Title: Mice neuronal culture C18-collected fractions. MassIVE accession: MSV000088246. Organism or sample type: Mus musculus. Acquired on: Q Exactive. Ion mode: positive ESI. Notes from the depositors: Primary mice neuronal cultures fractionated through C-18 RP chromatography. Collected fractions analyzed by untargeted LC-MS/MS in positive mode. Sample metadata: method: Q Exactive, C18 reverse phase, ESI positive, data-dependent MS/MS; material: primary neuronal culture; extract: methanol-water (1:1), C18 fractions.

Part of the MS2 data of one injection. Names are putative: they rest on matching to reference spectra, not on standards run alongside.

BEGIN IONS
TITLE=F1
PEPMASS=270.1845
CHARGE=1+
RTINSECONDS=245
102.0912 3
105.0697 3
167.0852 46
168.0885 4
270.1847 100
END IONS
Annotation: Assigned ions: 167.0852 C13H11+, 105.0697 C8H9+, 102.0912 C5H12NO+. Composition C18H24NO+; not identified further. Class: Benzene and substituted derivatives.
Chance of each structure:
46% mefenidramium, C[N+](C)(C)CCOC(c1ccccc1)c1ccccc1 as [M]+
6% 3-benzhydryloxy-N,N-dimethylpropan-1-amine, CN(C)CCCOC(c1ccccc1)c1ccccc1 as [M+H]+ (in silico)
48% other

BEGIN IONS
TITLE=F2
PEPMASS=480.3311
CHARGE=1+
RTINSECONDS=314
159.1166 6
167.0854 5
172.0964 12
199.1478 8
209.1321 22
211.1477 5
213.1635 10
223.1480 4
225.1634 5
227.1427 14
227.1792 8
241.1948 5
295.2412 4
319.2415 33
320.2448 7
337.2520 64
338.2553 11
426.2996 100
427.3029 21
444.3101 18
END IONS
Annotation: Fragment formulas: 426.2996 C27H40NO3+, 337.2520 C24H33O+, 319.2415 C24H31+. [M+H]+ of Ala-CA (C27H45NO6); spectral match. C12C(O)CC3CC(O)CCC3(C)C1CC(O)C1(C)C(C(C)CCC(=O)NC(C)C(=O)O)CCC21

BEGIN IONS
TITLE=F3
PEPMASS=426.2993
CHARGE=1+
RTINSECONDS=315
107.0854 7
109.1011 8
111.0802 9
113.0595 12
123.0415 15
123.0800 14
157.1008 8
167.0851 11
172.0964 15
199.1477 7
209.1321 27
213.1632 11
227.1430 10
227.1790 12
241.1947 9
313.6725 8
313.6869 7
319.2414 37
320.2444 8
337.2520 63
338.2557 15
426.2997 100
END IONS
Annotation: Main product ions: 337.2520 C24H33O+, 319.2414 C24H31+, 209.1321 C16H17+, 172.0964 C8H14NO3+, 123.0800 C8H11O+, 113.0595 C6H9O2+. Ion C27H40NO3+, likely [M+H-2H2O]+ of C27H43NO5; structure open. Class: Steroids and steroid derivatives.

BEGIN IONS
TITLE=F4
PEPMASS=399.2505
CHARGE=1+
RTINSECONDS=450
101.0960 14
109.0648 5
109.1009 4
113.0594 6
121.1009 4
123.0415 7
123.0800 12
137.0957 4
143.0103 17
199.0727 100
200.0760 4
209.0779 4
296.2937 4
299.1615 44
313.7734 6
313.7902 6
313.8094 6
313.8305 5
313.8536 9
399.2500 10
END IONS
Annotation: Main product ions: 299.1615 C12H28O6P+, 199.0727 C6H16O5P+, 143.0103 C2H8O5P+, 101.0960 C6H13O+. C18H39O7P, [M+H]+: Tri(butoxyethyl)phosphate or an isomer (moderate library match). CCCCOCCOP(=O)(OCCOCCCC)OCCOCCCC. Belongs to Organic acids and derivatives > Organic phosphoric acids and derivatives.
